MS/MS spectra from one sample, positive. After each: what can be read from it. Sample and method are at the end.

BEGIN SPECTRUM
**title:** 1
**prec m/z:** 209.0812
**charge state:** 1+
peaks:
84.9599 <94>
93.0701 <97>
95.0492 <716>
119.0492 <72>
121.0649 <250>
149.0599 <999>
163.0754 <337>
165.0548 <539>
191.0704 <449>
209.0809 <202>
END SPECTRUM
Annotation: The ion is C11H13O4+. Estimated probability 0.99. RT = 6.2 min.
Assigned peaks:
  93.0701 C7H9+
  95.0492 C6H7O+
  119.0492 C8H7O+ loss of C3H6O3
  121.0649 C8H9O+ loss of C3H4O3
  149.0599 C9H9O2+ loss of C2H4O2
  163.0754 C10H11O2+ loss of CH2O2
  165.0548 C9H9O3+ loss of C2H4O
  191.0704 C11H11O3+ loss of H2O
  209.0809 precursor

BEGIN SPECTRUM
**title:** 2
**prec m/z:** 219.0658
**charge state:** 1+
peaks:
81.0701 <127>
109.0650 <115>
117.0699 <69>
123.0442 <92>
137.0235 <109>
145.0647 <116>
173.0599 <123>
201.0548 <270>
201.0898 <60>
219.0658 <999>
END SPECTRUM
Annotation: The ion is C12H11O4+. Estimated probability 0.99. RT = 6.7 min.
Assigned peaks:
  117.0699 C9H9+
  123.0442 C7H7O2+ loss of C5H4O2
  137.0235 C7H5O3+ loss of C5H6O
  145.0647 C10H9O+ loss of C2H2O3
  173.0599 C11H9O2+ loss of CH2O2
  201.0548 C12H9O3+ loss of H2O
  219.0658 precursor

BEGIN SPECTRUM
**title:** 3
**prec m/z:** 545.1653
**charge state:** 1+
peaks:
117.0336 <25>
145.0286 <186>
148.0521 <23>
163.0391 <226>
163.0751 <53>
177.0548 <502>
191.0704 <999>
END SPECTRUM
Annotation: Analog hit: a known compound | COc1ccc(C=CC(=O)OC2C(O)CC(O)(C(=O)O)CC2OC(=O)C=Cc2ccc(O)c(O)c2)cc1O | [M+H]+ | delta +14.0157 | +CH2. That gives C27H28O12 ([M+H]+). Most simply one more CH2 (methylated form or homolog), position undetermined. The link is tentative. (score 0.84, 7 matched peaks). RT = 7.1 min.
Assigned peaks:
  117.0336 C8H5O+
  145.0286 C9H5O2+
  163.0391 C9H7O3+
  163.0751 C10H11O2+
  177.0548 C10H9O3+
  191.0704 C11H11O3+

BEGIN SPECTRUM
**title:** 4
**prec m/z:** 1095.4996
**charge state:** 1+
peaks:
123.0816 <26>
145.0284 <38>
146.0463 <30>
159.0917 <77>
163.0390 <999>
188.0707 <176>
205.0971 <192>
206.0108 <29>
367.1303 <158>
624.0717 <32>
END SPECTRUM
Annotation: Unknown. RT = 7.0 min

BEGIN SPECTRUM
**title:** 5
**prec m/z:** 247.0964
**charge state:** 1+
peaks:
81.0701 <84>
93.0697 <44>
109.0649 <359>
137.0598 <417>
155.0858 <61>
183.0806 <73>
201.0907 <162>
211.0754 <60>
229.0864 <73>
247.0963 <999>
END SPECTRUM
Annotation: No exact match. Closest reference: Oxyresveratrol, Oc1cc(O)cc(C=Cc2ccc(O)cc2O)c1 ([M+H]+ 245.0808), shifted by +2.0157 (+H2). So [M+H]+ of C14H14O4. The scaffold is a hypothesis. RT = 6.3 min.
Assigned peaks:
  81.0701 C6H9+
  109.0649 C7H9O+
  137.0598 C8H9O2+
  155.0858 C12H11+ loss of C2H4O4
  183.0806 C13H11O+ loss of CH2O2 + H2O
  201.0907 C13H13O2+ loss of CH2O2
  211.0754 C14H11O2+ loss of 2 H2O
  229.0864 C14H13O3+ loss of H2O
  247.0963 precursor

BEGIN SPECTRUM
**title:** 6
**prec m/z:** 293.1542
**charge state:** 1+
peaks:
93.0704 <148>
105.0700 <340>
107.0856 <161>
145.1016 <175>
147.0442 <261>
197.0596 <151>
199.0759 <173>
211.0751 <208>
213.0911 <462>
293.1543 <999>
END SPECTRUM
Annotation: Best ion formula, uncertain: C20H21O2+. Estimated probability 0.89. RT = 6.5 min.
Assigned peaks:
  93.0704 C7H9+
  105.0700 C8H9+
  107.0856 C8H11+
  145.1016 C11H13+
  147.0442 C9H7O2+
  197.0596 C13H9O2+ loss of C7H12
  199.0759 C13H11O2+ loss of C7H10
  211.0751 C14H11O2+ loss of C6H10
  213.0911 C14H13O2+ loss of C6H8
  293.1543 precursor

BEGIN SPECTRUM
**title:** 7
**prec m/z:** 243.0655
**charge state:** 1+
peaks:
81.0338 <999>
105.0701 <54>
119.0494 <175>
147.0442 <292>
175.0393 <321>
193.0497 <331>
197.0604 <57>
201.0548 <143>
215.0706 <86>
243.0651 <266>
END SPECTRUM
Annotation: The ion is C14H11O4+. Estimated probability 0.99. RT = 6.6 min.
Assigned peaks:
  81.0338 C5H5O+
  119.0494 C8H7O+
  147.0442 C9H7O2+ loss of C5H4O2
  175.0393 C10H7O3+ loss of C4H4O
  193.0497 C10H9O4+ loss of C4H2
  197.0604 C13H9O2+ loss of CH2O2
  201.0548 C12H9O3+ loss of C2H2O
  215.0706 C13H11O3+ loss of CO
  243.0651 precursor

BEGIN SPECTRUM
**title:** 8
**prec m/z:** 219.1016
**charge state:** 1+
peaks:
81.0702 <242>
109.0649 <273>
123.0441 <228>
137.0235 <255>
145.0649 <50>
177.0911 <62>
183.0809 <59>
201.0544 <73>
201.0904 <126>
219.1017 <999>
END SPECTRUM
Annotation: Best ion formula, uncertain: C13H15O3+. Estimated probability 0.69. RT = 6.6 min.
Assigned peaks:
  81.0702 C6H9+
  109.0649 C7H9O+
  123.0441 C7H7O2+ loss of C6H8O
  137.0235 C7H5O3+ loss of C6H10
  145.0649 C10H9O+ loss of C3H6O2
  177.0911 C11H13O2+ loss of C2H2O
  183.0809 C13H11O+ loss of 2 H2O
  201.0904 C13H13O2+ loss of H2O
  219.1017 precursor

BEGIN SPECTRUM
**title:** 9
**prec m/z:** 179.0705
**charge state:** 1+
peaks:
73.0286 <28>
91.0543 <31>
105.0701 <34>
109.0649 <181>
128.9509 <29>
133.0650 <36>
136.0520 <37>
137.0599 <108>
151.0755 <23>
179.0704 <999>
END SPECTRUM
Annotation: C10H11O3+; most likely C10H10O3 as [M+H]+. No structure assigned. Estimated probability 0.78. RT = 6.7 min.
Assigned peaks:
  73.0286 C3H5O2+
  91.0543 C7H7+ loss of C3H4O3
  105.0701 C8H9+ loss of C2H2O3
  109.0649 C7H9O+ loss of C3H2O2
  133.0650 C9H9O+ loss of CH2O2
  136.0520 C8H8O2+•
  137.0599 C8H9O2+ loss of C2H2O
  151.0755 C9H11O2+ loss of CO
  179.0704 precursor

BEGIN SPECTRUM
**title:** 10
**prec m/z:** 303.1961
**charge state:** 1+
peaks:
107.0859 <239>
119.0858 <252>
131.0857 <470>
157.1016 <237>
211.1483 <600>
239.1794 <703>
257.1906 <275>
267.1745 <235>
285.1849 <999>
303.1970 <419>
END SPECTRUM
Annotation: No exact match. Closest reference: Gitoxigenin, CC12CCC(O)CC1CCC1C2CCC2(C)C(C3=CC(=O)OC3)C(O)CC12O ([M+H-H2O]+ 373.2373), shifted by -70.0419 (-C4H6O). That gives C19H27O3+. Treat the relationship as a lead only. RT = 6.2 min.
Assigned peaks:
  107.0859 C8H11+
  119.0858 C9H11+
  131.0857 C10H11+
  157.1016 C12H13+
  211.1483 C16H19+ loss of C3H8O3
  239.1794 C18H23+ loss of CH2O2 + H2O
  267.1745 C19H23O+ loss of 2 H2O
  285.1849 C19H25O2+ loss of H2O
  303.1970 precursor

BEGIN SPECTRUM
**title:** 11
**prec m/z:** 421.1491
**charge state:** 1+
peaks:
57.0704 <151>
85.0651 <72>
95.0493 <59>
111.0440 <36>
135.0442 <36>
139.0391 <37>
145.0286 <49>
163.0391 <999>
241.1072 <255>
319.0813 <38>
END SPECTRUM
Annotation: The ion is C21H25O9+. Estimated probability 0.99. RT = 6.5 min.
Assigned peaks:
  57.0704 C4H9+
  85.0651 C5H9O+
  95.0493 C6H7O+
  145.0286 C9H5O2+
  163.0391 C9H7O3+
  241.1072 C12H17O5+

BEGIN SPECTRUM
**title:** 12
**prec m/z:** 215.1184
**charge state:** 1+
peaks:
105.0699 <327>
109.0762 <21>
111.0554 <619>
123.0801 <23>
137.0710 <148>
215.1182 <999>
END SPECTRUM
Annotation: The ion is C13H15N2O+. Estimated probability 0.99. RT = 6.6 min.
Assigned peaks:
  105.0699 C8H9+
  111.0554 C5H7N2O+
  137.0710 C7H9N2O+ loss of C6H6
  215.1182 precursor

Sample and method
Listed for the study as a whole: 1206781|Paenibacillus alvei, 1406|Paenibacillus polymyxa, 1087481|Paenibacillus peoriae
Mass spectrometer: Q Exactive
Material: spent coffee grounds
Treatment: uninoculated control
Extract: methanol-water 1:1
Method: C18 positive mode Q Exactive
Time: 2 days
Project: Paenibacillus in spent coffee grounds
